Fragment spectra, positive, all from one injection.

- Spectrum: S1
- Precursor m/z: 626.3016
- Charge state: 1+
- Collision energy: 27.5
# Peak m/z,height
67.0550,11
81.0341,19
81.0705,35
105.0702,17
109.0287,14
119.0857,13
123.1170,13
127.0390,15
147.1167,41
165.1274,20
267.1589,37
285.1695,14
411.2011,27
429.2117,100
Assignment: C27H48NO15+; most likely C27H44O15 as [M+NH4]+. No structure assigned.
Peak assignments: m/z 429.2117 C21H33O9+; m/z 285.1695 C15H25O5+; m/z 267.1589 C15H23O4+; m/z 165.1274 C11H17O+; m/z 147.1167 C11H15+; m/z 127.0390 C6H7O3+; m/z 123.1170 C9H15+; m/z 119.0857 C9H11+; m/z 109.0287 C6H5O2+; m/z 105.0702 C8H9+; m/z 81.0705 C6H9+; m/z 81.0341 C5H5O+; m/z 67.0550 C5H7+

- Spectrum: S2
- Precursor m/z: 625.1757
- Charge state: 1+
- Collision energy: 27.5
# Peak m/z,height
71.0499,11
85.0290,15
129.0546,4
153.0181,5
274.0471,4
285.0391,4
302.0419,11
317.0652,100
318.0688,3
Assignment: Composition C28H33O16+; not identified further. Likely class: Flavonoids.
Peak assignments: m/z 317.0652 C16H13O7+; m/z 302.0419 C15H10O7+•; m/z 153.0181 C7H5O4+; m/z 85.0290 C4H5O2+; m/z 71.0499 C4H7O+

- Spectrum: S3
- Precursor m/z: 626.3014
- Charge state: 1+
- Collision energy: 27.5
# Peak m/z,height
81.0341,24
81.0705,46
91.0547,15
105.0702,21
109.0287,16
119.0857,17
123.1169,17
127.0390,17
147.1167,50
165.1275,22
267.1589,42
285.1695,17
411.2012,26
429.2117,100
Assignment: C27H48NO15+; most likely C27H44O15 as [M+NH4]+. No structure assigned.
Peak assignments: m/z 429.2117 C21H33O9+; m/z 285.1695 C15H25O5+; m/z 267.1589 C15H23O4+; m/z 165.1275 C11H17O+; m/z 147.1167 C11H15+; m/z 127.0390 C6H7O3+; m/z 123.1169 C9H15+; m/z 119.0857 C9H11+; m/z 109.0287 C6H5O2+; m/z 105.0702 C8H9+; m/z 91.0547 C7H7+; m/z 81.0705 C6H9+; m/z 81.0341 C5H5O+

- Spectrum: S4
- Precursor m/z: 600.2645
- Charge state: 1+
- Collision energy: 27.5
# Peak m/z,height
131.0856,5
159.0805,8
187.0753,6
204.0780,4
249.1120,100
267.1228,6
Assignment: C28H42NO13+; most likely C28H38O13 as [M+NH4]+. No structure assigned. Likely class: Lignan glycosides.
Peak assignments: m/z 267.1228 C14H19O5+; m/z 249.1120 C14H17O4+; m/z 187.0753 C12H11O2+; m/z 159.0805 C11H11O+; m/z 131.0856 C10H11+
Chance of each structure for C28H38O13 [M+NH4]+: Lyoniresinol 9'-glucoside, COc1cc(C2c3c(cc(OC)c(O)c3OC)CC(CO)C2COC2OC(CO)C(O)C(O)C2O)cc(OC)c1O 0.26; Lyoniresinol 9-glucoside, COc1cc(C2c3c(cc(OC)c(O)c3OC)CC(COC3OC(CO)C(O)C(O)C3O)C2CO)cc(OC)c1O 0.07; something else 0.67

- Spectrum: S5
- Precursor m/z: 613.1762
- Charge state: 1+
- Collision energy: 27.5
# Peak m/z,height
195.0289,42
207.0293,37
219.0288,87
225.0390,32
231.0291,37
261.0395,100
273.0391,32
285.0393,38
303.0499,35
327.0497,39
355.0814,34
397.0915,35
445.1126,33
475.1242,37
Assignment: C27H33O16+; most likely C27H32O16 as [M+H]+. No structure assigned.
Peak assignments: m/z 475.1242 C23H23O11+; m/z 445.1126 C22H21O10+; m/z 355.0814 C19H15O7+; m/z 327.0497 C17H11O7+; m/z 303.0499 C15H11O7+; m/z 285.0393 C15H9O6+; m/z 273.0391 C14H9O6+; m/z 261.0395 C13H9O6+; m/z 231.0291 C12H7O5+; m/z 225.0390 C10H9O6+; m/z 219.0288 C11H7O5+; m/z 207.0293 C10H7O5+; m/z 195.0289 C9H7O5+
Chance of each structure for C27H32O16 [M+H]+: O=C1CC(O)(c2ccc(O)cc2)Oc2c1c(O)c(C1OC(CO)C(O)C(O)C1O)c(O)c2C1OC(CO)C(O)C(O)C1O 0.07; O=C(CC(=O)c1c(O)c(C2OC(CO)C(O)C(O)C2O)c(O)c(C2OC(CO)C(O)C(O)C2O)c1O)c1ccc(O)cc1 0.04; something else 0.89

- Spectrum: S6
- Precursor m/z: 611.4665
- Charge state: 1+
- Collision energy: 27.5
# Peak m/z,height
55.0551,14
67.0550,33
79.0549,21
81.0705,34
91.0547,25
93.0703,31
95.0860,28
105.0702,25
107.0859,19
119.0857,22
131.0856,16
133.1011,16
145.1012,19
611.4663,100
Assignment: Composition C39H63O5+; not identified further.
Peak assignments: m/z 611.4663 precursor; m/z 145.1012 C11H13+; m/z 133.1011 C10H13+; m/z 131.0856 C10H11+; m/z 119.0857 C9H11+; m/z 107.0859 C8H11+; m/z 105.0702 C8H9+; m/z 95.0860 C7H11+; m/z 93.0703 C7H9+; m/z 91.0547 C7H7+; m/z 81.0705 C6H9+; m/z 79.0549 C6H7+; m/z 67.0550 C5H7+; m/z 55.0551 C4H7+

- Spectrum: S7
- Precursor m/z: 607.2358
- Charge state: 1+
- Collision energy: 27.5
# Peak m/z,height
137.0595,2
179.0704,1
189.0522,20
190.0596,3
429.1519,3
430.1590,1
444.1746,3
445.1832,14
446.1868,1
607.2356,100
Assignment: C28H40NaO13+; most likely C28H40O13 as [M+Na]+. No structure assigned.
Peak assignments: m/z 607.2356 precursor; m/z 445.1832 C22H30NaO8+; m/z 444.1746 C22H29NaO8+•; m/z 429.1519 C21H26NaO8+; m/z 190.0596 C9H11NaO3+•; m/z 189.0522 C9H10NaO3+; m/z 137.0595 C8H9O2+
Chance of each structure for C28H40O13 [M+Na]+: COc1cc(CC(CO)C(CO)Cc2cc(OC)c(OC3OC(CO)C(O)C(O)C3O)c(OC)c2)cc(OC)c1O 0.45; COCC(Cc1cc(OC)c(O)c(OC)c1)C(COC1OC(CO)C(O)C(O)C1O)Cc1cc(O)c(O)c(OC)c1 0.04; COc1cc(CC(CO)C(COC2OC(CO)C(O)C(O)C2O)Cc2cc(OC)c(O)c(OC)c2)cc(OC)c1O 0.03; something else 0.48

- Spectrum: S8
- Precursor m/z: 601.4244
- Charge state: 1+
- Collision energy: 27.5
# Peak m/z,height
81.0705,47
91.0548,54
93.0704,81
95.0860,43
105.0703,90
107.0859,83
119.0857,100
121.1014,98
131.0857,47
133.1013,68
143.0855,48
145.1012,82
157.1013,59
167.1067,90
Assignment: Composition C40H57O4+; not identified further. Likely class: Prenol lipids.
Peak assignments: m/z 167.1067 C10H15O2+; m/z 157.1013 C12H13+; m/z 145.1012 C11H13+; m/z 143.0855 C11H11+; m/z 133.1013 C10H13+; m/z 131.0857 C10H11+; m/z 121.1014 C9H13+; m/z 119.0857 C9H11+; m/z 107.0859 C8H11+; m/z 105.0703 C8H9+; m/z 95.0860 C7H11+; m/z 93.0704 C7H9+; m/z 91.0548 C7H7+; m/z 81.0705 C6H9+

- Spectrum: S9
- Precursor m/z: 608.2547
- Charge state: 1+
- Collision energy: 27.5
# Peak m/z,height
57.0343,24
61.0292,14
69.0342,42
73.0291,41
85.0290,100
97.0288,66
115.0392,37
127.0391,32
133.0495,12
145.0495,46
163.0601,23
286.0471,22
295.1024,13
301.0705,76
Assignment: C26H42NO15+; most likely C26H38O15 as [M+NH4]+. No structure assigned.
Peak assignments: m/z 301.0705 C16H13O6+; m/z 295.1024 C11H19O9+; m/z 286.0471 C15H10O6+•; m/z 163.0601 C6H11O5+; m/z 145.0495 C6H9O4+; m/z 133.0495 C5H9O4+; m/z 127.0391 C6H7O3+; m/z 115.0392 C5H7O3+; m/z 97.0288 C5H5O2+; m/z 85.0290 C4H5O2+; m/z 73.0291 C3H5O2+; m/z 69.0342 C4H5O+; m/z 61.0292 C2H5O2+; m/z 57.0343 C3H5O+

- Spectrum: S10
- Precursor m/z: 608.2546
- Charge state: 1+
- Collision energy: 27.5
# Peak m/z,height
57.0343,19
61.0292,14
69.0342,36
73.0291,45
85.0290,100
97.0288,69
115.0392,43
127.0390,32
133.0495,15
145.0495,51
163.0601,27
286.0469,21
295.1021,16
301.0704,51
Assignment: C26H42NO15+; most likely C26H38O15 as [M+NH4]+. No structure assigned.
Peak assignments: m/z 301.0704 C16H13O6+; m/z 295.1021 C11H19O9+; m/z 286.0469 C15H10O6+•; m/z 163.0601 C6H11O5+; m/z 145.0495 C6H9O4+; m/z 133.0495 C5H9O4+; m/z 127.0390 C6H7O3+; m/z 115.0392 C5H7O3+; m/z 97.0288 C5H5O2+; m/z 85.0290 C4H5O2+; m/z 73.0291 C3H5O2+; m/z 69.0342 C4H5O+; m/z 61.0292 C2H5O2+; m/z 57.0343 C3H5O+

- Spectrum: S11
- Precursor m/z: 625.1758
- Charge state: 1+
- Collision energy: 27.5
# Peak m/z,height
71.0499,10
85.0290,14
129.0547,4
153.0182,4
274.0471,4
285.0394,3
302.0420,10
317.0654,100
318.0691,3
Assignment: Composition C28H33O16+; not identified further.
Peak assignments: m/z 317.0654 C16H13O7+; m/z 302.0420 C15H10O7+•; m/z 153.0182 C7H5O4+; m/z 85.0290 C4H5O2+; m/z 71.0499 C4H7O+

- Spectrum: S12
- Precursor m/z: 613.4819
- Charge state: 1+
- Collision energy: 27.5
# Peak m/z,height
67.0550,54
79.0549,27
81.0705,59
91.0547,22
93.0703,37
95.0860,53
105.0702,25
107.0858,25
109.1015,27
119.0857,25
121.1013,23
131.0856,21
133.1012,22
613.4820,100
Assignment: C39H65O5+; most likely C39H64O5 as [M+H]+. No structure assigned. Likely class: Glycerolipids.
Peak assignments: m/z 613.4820 precursor; m/z 133.1012 C10H13+; m/z 131.0856 C10H11+; m/z 121.1013 C9H13+; m/z 119.0857 C9H11+; m/z 109.1015 C8H13+; m/z 107.0858 C8H11+; m/z 105.0702 C8H9+; m/z 95.0860 C7H11+; m/z 93.0703 C7H9+; m/z 91.0547 C7H7+; m/z 81.0705 C6H9+; m/z 79.0549 C6H7+; m/z 67.0550 C5H7+

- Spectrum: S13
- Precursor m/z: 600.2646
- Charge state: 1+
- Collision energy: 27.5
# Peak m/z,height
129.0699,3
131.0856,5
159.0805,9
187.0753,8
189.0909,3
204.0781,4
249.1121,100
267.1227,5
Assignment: C28H42NO13+; most likely C28H38O13 as [M+NH4]+. No structure assigned. Likely class: Lignan glycosides.
Peak assignments: m/z 267.1227 C14H19O5+; m/z 249.1121 C14H17O4+; m/z 187.0753 C12H11O2+; m/z 159.0805 C11H11O+; m/z 131.0856 C10H11+
Chance of each structure for C28H38O13 [M+NH4]+: Lyoniresinol 9'-glucoside, COc1cc(C2c3c(cc(OC)c(O)c3OC)CC(CO)C2COC2OC(CO)C(O)C(O)C2O)cc(OC)c1O 0.26; Lyoniresinol 9-glucoside, COc1cc(C2c3c(cc(OC)c(O)c3OC)CC(COC3OC(CO)C(O)C(O)C3O)C2CO)cc(OC)c1O 0.07; something else 0.67

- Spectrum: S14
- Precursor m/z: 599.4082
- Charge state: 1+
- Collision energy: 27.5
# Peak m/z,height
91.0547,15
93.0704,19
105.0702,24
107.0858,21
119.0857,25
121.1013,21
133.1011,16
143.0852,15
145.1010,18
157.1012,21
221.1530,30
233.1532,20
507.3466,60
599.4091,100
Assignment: Composition C40H55O4+; not identified further. Likely class: Prenol lipids.
Peak assignments: m/z 599.4091 precursor; m/z 507.3466 C33H47O4+ (loss of C7H8); m/z 233.1532 C15H21O2+; m/z 221.1530 C14H21O2+; m/z 157.1012 C12H13+; m/z 145.1010 C11H13+; m/z 143.0852 C11H11+; m/z 133.1011 C10H13+; m/z 121.1013 C9H13+; m/z 119.0857 C9H11+; m/z 107.0858 C8H11+; m/z 105.0702 C8H9+; m/z 93.0704 C7H9+; m/z 91.0547 C7H7+

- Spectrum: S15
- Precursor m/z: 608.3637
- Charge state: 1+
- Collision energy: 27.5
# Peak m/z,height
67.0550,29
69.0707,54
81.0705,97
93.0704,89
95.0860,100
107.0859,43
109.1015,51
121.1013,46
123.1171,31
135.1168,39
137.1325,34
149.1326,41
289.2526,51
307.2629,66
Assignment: C29H54NO12+; most likely C29H50O12 as [M+NH4]+. No structure assigned.
Peak assignments: m/z 307.2629 C20H35O2+; m/z 289.2526 C20H33O+; m/z 149.1326 C11H17+; m/z 137.1325 C10H17+; m/z 135.1168 C10H15+; m/z 123.1171 C9H15+; m/z 121.1013 C9H13+; m/z 109.1015 C8H13+; m/z 107.0859 C8H11+; m/z 95.0860 C7H11+; m/z 93.0704 C7H9+; m/z 81.0705 C6H9+; m/z 69.0707 C5H9+; m/z 67.0550 C5H7+

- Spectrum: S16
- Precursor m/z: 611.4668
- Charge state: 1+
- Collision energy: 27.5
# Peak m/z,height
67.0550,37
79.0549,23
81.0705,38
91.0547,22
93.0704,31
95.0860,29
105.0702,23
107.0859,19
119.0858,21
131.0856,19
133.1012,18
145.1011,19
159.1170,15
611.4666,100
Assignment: Composition C39H63O5+; not identified further.
Peak assignments: m/z 611.4666 precursor; m/z 159.1170 C12H15+; m/z 145.1011 C11H13+; m/z 133.1012 C10H13+; m/z 131.0856 C10H11+; m/z 119.0858 C9H11+; m/z 107.0859 C8H11+; m/z 105.0702 C8H9+; m/z 95.0860 C7H11+; m/z 93.0704 C7H9+; m/z 91.0547 C7H7+; m/z 81.0705 C6H9+; m/z 79.0549 C6H7+; m/z 67.0550 C5H7+

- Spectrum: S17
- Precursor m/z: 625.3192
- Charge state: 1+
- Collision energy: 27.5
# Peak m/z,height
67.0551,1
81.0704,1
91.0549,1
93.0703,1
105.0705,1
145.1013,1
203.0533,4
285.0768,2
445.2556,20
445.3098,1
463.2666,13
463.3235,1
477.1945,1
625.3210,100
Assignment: C30H50NaO12+; most likely C30H50O12 as [M+Na]+. No structure assigned.
Peak assignments: m/z 625.3210 precursor; m/z 477.1945 C19H34NaO12+; m/z 463.2666 C24H40NaO7+; m/z 445.2556 C24H38NaO6+; m/z 285.0768 C16H13O5+; m/z 203.0533 C6H12NaO6+; m/z 145.1013 C11H13+; m/z 105.0705 C8H9+; m/z 93.0703 C7H9+; m/z 91.0549 C7H7+; m/z 81.0704 C6H9+; m/z 67.0551 C5H7+
Chance of each structure for C30H50O12 [M+Na]+: CCC=CCC=CCC=CCCCCCCCC(=O)OCC1(OC2OC(CO)C(O)C(O)C2O)OC(CO)C(O)C1O 0.11; CCC=CCC=CCC=CCCCCCCCC(=O)OCC1OC(CO)(OC2OC(CO)C(O)C(O)C2O)C(O)C1O 0.08; CCC=CCC=CCC=CCCCCCCCC(=O)OC1C(OC2OC(CO)C(O)C(O)C2O)OC(CO)C(O)C1O 0.06; CCC=CCC=CCC=CCCCCCCCC(=O)OCC1OC(OC2(CO)OC(CO)C(O)C2O)C(O)C(O)C1O 0.05; something else 0.70

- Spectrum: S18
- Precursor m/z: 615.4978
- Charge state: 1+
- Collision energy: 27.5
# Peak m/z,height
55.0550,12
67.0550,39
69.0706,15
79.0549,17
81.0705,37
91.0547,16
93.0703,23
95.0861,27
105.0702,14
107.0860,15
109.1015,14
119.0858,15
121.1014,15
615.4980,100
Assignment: C39H67O5+; most likely C39H66O5 as [M+H]+. No structure assigned. Likely class: Glycerolipids.
Peak assignments: m/z 615.4980 precursor; m/z 121.1014 C9H13+; m/z 119.0858 C9H11+; m/z 109.1015 C8H13+; m/z 107.0860 C8H11+; m/z 105.0702 C8H9+; m/z 95.0861 C7H11+; m/z 93.0703 C7H9+; m/z 91.0547 C7H7+; m/z 81.0705 C6H9+; m/z 79.0549 C6H7+; m/z 69.0706 C5H9+; m/z 67.0550 C5H7+; m/z 55.0550 C4H7+

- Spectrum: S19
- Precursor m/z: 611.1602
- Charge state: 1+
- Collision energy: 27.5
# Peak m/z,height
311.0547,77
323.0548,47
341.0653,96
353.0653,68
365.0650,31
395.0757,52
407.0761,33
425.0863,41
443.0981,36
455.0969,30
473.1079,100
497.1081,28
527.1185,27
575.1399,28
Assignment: Composition C27H31O16+; not identified further.
Peak assignments: m/z 575.1399 C27H27O14+ (loss of 2 H2O); m/z 527.1185 C26H23O12+ (loss of CH8O4); m/z 497.1081 C25H21O11+; m/z 473.1079 C23H21O11+; m/z 443.0981 C22H19O10+; m/z 353.0653 C19H13O7+; m/z 341.0653 C18H13O7+; m/z 323.0548 C18H11O6+; m/z 311.0547 C17H11O6+

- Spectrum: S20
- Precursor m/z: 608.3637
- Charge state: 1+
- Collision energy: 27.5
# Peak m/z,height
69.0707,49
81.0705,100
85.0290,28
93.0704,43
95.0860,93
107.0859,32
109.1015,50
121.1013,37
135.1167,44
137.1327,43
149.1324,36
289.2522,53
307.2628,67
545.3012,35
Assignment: C29H54NO12+; most likely C29H50O12 as [M+NH4]+. No structure assigned.
Peak assignments: m/z 307.2628 C20H35O2+; m/z 289.2522 C20H33O+; m/z 149.1324 C11H17+; m/z 137.1327 C10H17+; m/z 135.1167 C10H15+; m/z 121.1013 C9H13+; m/z 109.1015 C8H13+; m/z 107.0859 C8H11+; m/z 95.0860 C7H11+; m/z 93.0704 C7H9+; m/z 85.0290 C4H5O2+; m/z 81.0705 C6H9+; m/z 69.0707 C5H9+

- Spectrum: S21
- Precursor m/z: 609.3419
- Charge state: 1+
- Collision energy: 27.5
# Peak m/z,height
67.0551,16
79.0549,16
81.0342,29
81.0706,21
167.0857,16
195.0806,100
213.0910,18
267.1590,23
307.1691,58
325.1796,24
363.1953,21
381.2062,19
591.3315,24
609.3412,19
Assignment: Tentative composition C36H49O8+.
Peak assignments: m/z 609.3412 precursor; m/z 591.3315 C36H47O7+ (loss of H2O); m/z 381.2062 C24H29O4+; m/z 363.1953 C24H27O3+; m/z 325.1796 C21H25O3+; m/z 307.1691 C21H23O2+; m/z 267.1590 C15H23O4+; m/z 213.0910 C14H13O2+; m/z 195.0806 C14H11O+; m/z 167.0857 C13H11+; m/z 81.0706 C6H9+; m/z 81.0342 C5H5O+; m/z 79.0549 C6H7+; m/z 67.0551 C5H7+

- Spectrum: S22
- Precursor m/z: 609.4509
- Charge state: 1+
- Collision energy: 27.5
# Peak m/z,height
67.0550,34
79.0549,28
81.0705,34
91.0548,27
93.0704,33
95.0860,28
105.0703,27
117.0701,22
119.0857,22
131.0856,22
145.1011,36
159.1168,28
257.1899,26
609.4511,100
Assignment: Composition C39H61O5+; not identified further.
Peak assignments: m/z 609.4511 precursor; m/z 257.1899 C18H25O+; m/z 159.1168 C12H15+; m/z 145.1011 C11H13+; m/z 131.0856 C10H11+; m/z 119.0857 C9H11+; m/z 117.0701 C9H9+; m/z 105.0703 C8H9+; m/z 95.0860 C7H11+; m/z 93.0704 C7H9+; m/z 91.0548 C7H7+; m/z 81.0705 C6H9+; m/z 79.0549 C6H7+; m/z 67.0550 C5H7+

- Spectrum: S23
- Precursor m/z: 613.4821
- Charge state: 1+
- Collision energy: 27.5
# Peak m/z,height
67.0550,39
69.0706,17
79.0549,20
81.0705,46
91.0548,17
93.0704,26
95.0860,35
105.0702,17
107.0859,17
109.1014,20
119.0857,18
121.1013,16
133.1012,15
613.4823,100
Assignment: C39H65O5+; most likely C39H64O5 as [M+H]+. No structure assigned. Likely class: Glycerolipids.
Peak assignments: m/z 613.4823 precursor; m/z 133.1012 C10H13+; m/z 121.1013 C9H13+; m/z 119.0857 C9H11+; m/z 109.1014 C8H13+; m/z 107.0859 C8H11+; m/z 105.0702 C8H9+; m/z 95.0860 C7H11+; m/z 93.0704 C7H9+; m/z 91.0548 C7H7+; m/z 81.0705 C6H9+; m/z 79.0549 C6H7+; m/z 69.0706 C5H9+; m/z 67.0550 C5H7+

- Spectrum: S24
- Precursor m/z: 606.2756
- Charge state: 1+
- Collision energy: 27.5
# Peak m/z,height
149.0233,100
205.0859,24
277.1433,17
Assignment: C27H44NO14+; most likely C27H40O14 as [M+NH4]+. No structure assigned.
Peak assignments: m/z 277.1433 C16H21O4+; m/z 205.0859 C12H13O3+; m/z 149.0233 C8H5O3+

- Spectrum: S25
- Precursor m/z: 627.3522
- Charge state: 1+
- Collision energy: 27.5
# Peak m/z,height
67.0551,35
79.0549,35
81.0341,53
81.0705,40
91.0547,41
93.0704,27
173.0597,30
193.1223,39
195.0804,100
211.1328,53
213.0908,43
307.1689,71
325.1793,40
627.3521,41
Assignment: Tentative composition C36H51O9+.
Peak assignments: m/z 627.3521 precursor; m/z 325.1793 C21H25O3+; m/z 307.1689 C21H23O2+; m/z 213.0908 C14H13O2+; m/z 211.1328 C12H19O3+; m/z 195.0804 C14H11O+; m/z 193.1223 C12H17O2+; m/z 173.0597 C11H9O2+; m/z 93.0704 C7H9+; m/z 91.0547 C7H7+; m/z 81.0705 C6H9+; m/z 81.0341 C5H5O+; m/z 79.0549 C6H7+; m/z 67.0551 C5H7+

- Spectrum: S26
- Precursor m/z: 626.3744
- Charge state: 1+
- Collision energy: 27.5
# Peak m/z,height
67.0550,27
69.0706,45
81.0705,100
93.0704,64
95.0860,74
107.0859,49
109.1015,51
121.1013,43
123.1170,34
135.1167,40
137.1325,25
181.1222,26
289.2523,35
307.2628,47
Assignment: C29H56NO13+; most likely C29H52O13 as [M+NH4]+. No structure assigned.
Peak assignments: m/z 307.2628 C20H35O2+; m/z 289.2523 C20H33O+; m/z 181.1222 C11H17O2+; m/z 137.1325 C10H17+; m/z 135.1167 C10H15+; m/z 123.1170 C9H15+; m/z 121.1013 C9H13+; m/z 109.1015 C8H13+; m/z 107.0859 C8H11+; m/z 95.0860 C7H11+; m/z 93.0704 C7H9+; m/z 81.0705 C6H9+; m/z 69.0706 C5H9+; m/z 67.0550 C5H7+

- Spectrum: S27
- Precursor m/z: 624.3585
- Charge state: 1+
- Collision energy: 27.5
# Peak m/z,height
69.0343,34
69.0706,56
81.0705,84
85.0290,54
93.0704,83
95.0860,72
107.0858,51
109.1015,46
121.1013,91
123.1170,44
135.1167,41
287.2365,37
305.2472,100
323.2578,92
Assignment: C29H54NO13+; most likely C29H50O13 as [M+NH4]+. No structure assigned.
Peak assignments: m/z 323.2578 C20H35O3+; m/z 305.2472 C20H33O2+; m/z 287.2365 C20H31O+; m/z 135.1167 C10H15+; m/z 123.1170 C9H15+; m/z 121.1013 C9H13+; m/z 109.1015 C8H13+; m/z 107.0858 C8H11+; m/z 95.0860 C7H11+; m/z 93.0704 C7H9+; m/z 85.0290 C4H5O2+; m/z 81.0705 C6H9+; m/z 69.0706 C5H9+; m/z 69.0343 C4H5O+

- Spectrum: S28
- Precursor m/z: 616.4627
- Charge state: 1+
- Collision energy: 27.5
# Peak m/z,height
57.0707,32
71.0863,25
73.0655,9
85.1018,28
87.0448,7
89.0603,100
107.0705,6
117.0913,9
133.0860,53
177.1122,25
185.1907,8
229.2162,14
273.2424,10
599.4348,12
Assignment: C30H66NO11+; most likely C30H62O11 as [M+NH4]+. No structure assigned.
Peak assignments: m/z 273.2424 C16H33O3+; m/z 229.2162 C14H29O2+; m/z 185.1907 C12H25O+; m/z 177.1122 C8H17O4+; m/z 133.0860 C6H13O3+; m/z 117.0913 C6H13O2+; m/z 107.0705 C4H11O3+; m/z 89.0603 C4H9O2+; m/z 87.0448 C4H7O2+; m/z 85.1018 C6H13+; m/z 73.0655 C4H9O+; m/z 71.0863 C5H11+; m/z 57.0707 C4H9+
Chance of each structure for C30H62O11 [M+NH4]+: CCCCCCCCCCOCCOCCOCCOCCOCCOCCOCCOCCOCCOCCO 0.46; something else 0.54

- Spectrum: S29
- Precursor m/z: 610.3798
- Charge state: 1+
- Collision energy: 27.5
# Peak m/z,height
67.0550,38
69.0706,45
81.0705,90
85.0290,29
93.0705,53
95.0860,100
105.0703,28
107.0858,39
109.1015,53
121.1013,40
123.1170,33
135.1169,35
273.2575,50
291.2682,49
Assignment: C29H56NO12+; most likely C29H52O12 as [M+NH4]+. No structure assigned.
Peak assignments: m/z 291.2682 C20H35O+; m/z 273.2575 C20H33+; m/z 135.1169 C10H15+; m/z 123.1170 C9H15+; m/z 121.1013 C9H13+; m/z 109.1015 C8H13+; m/z 107.0858 C8H11+; m/z 105.0703 C8H9+; m/z 95.0860 C7H11+; m/z 93.0705 C7H9+; m/z 85.0290 C4H5O2+; m/z 81.0705 C6H9+; m/z 69.0706 C5H9+; m/z 67.0550 C5H7+

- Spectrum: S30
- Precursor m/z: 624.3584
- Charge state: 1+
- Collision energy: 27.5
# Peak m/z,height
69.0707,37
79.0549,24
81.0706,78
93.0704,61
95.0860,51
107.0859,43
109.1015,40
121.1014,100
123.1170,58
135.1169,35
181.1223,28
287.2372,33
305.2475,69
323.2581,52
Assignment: C29H54NO13+; most likely C29H50O13 as [M+NH4]+. No structure assigned.
Peak assignments: m/z 323.2581 C20H35O3+; m/z 305.2475 C20H33O2+; m/z 287.2372 C20H31O+; m/z 181.1223 C11H17O2+; m/z 135.1169 C10H15+; m/z 123.1170 C9H15+; m/z 121.1014 C9H13+; m/z 109.1015 C8H13+; m/z 107.0859 C8H11+; m/z 95.0860 C7H11+; m/z 93.0704 C7H9+; m/z 81.0706 C6H9+; m/z 79.0549 C6H7+; m/z 69.0707 C5H9+

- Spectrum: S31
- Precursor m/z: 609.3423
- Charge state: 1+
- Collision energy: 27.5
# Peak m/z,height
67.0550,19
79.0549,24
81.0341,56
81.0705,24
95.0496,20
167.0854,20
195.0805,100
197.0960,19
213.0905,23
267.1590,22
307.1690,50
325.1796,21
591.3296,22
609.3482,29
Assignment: Tentative composition C36H49O8+.
Peak assignments: m/z 609.3482 precursor; m/z 325.1796 C21H25O3+; m/z 307.1690 C21H23O2+; m/z 267.1590 C15H23O4+; m/z 213.0905 C14H13O2+; m/z 197.0960 C14H13O+; m/z 195.0805 C14H11O+; m/z 167.0854 C13H11+; m/z 95.0496 C6H7O+; m/z 81.0705 C6H9+; m/z 81.0341 C5H5O+; m/z 79.0549 C6H7+; m/z 67.0550 C5H7+

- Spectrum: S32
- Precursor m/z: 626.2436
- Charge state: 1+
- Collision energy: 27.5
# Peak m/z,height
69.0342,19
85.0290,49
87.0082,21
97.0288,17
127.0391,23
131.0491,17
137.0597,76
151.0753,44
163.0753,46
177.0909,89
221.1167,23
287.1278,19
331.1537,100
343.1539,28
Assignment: C29H40NO14+; most likely C29H36O14 as [M+NH4]+. No structure assigned.
Peak assignments: m/z 343.1539 C20H23O5+; m/z 331.1537 C19H23O5+; m/z 287.1278 C17H19O4+; m/z 221.1167 C13H17O3+; m/z 177.0909 C11H13O2+; m/z 163.0753 C10H11O2+; m/z 151.0753 C9H11O2+; m/z 137.0597 C8H9O2+; m/z 131.0491 C9H7O+; m/z 127.0391 C6H7O3+; m/z 97.0288 C5H5O2+; m/z 87.0082 C3H3O3+; m/z 85.0290 C4H5O2+; m/z 69.0342 C4H5O+
Chance of each structure for C29H36O14 [M+NH4]+: COc1cc(C2Oc3c(OC)cc(CCCO)cc3C2COC2OC(COC(=O)CC(=O)O)C(O)C(O)C2O)ccc1O (in silico) 0.18; something else 0.82

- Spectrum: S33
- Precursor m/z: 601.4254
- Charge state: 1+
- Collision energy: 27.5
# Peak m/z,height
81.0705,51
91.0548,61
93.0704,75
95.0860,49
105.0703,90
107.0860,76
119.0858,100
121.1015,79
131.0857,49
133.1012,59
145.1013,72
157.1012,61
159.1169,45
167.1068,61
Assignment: Composition C40H57O4+; not identified further. Likely class: Prenol lipids.
Peak assignments: m/z 167.1068 C10H15O2+; m/z 159.1169 C12H15+; m/z 157.1012 C12H13+; m/z 145.1013 C11H13+; m/z 133.1012 C10H13+; m/z 131.0857 C10H11+; m/z 121.1015 C9H13+; m/z 119.0858 C9H11+; m/z 107.0860 C8H11+; m/z 105.0703 C8H9+; m/z 95.0860 C7H11+; m/z 93.0704 C7H9+; m/z 91.0548 C7H7+; m/z 81.0705 C6H9+

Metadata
Study organism: Lespedeza thunbergii subsp. Formosa
Acquired on: Q Exactive
Project: Reference metabolome of Lespedeza thunbergii subsp. Formosa, several tissues, redundant spectra removed
